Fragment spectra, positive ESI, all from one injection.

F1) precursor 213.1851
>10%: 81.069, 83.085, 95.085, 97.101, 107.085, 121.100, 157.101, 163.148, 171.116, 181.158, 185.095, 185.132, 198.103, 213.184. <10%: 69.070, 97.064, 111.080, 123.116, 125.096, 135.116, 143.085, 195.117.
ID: Assigned ions: 181.158 C12H21O+, 163.148 C12H19+, 107.085 C8H11+, 97.101 C7H13+, 83.085 C6H11+, 81.069 C6H9+. Composition C13H25O2+; not identified further. Eluted at 540 s.
Candidates for C13H26O3 [M+H-H2O]+, with the chance of each: methyl 5-hydroxydodecanoate, CCCCCCCC(O)CCCC(=O)OC 7%; methyl 10-hydroxydodecanoate, CCC(O)CCCCCCCCC(=O)OC 5%; methyl 4-hydroxydodecanoate, CCCCCCCCC(O)CCC(=O)OC 3%; something else 85%

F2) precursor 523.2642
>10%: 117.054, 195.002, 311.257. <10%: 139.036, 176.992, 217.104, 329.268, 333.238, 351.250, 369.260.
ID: C22H45NaO10P+; most likely C22H45O10P as [M+Na]+. No structure assigned. Eluted at 542 s.

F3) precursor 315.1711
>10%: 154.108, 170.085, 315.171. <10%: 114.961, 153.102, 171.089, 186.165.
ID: No confident match or formula. Eluted at 557 s.

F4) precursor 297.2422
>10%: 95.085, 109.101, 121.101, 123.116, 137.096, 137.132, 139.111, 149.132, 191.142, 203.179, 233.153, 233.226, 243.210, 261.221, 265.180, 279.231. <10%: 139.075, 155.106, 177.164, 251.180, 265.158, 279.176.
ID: Composition C18H33O3+; not identified further. Eluted at 558 s.

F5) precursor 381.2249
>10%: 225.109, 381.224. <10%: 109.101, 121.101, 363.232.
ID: Main product ions: 225.109 C10H18NaO4+, 121.101 C9H13+, 109.101 C8H13+. C19H34NaO6+; most likely C19H34O6 as [M+Na]+. No structure assigned. Eluted at 572 s.

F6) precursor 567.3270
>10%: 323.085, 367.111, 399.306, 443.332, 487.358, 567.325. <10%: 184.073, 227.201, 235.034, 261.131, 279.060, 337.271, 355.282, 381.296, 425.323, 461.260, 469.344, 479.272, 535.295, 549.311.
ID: Not annotated. Eluted at 583 s.

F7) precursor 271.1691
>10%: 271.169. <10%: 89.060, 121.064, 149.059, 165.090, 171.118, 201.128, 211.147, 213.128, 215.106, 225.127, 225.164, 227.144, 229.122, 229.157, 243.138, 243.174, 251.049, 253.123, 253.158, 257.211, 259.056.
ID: Peaks explained: 253.158 C18H21O+, 229.157 C16H21O+, 149.059 C9H9O2+, 121.064 C8H9O+. Composition C18H23O2+; not identified further. Eluted at 598 s.

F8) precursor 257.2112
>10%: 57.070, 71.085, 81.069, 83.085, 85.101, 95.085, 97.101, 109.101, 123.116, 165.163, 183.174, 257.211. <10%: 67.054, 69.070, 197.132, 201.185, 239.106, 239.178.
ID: Assigned ions: 183.174 C12H23O+, 95.085 C7H11+. Composition C15H29O3+; not identified further. Likely class: Glycerolipids. Eluted at 636 s.

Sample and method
Source given for the study: environmental samples
Instrument: LTQ Orbitrap Elite
Setting: pier ocean water
Latitude and longitude as deposited: 32.58 N, 117.14 W
Material: seawater or river water
Extract: PPL solid-phase extraction
Site: Imperial Beach
Method: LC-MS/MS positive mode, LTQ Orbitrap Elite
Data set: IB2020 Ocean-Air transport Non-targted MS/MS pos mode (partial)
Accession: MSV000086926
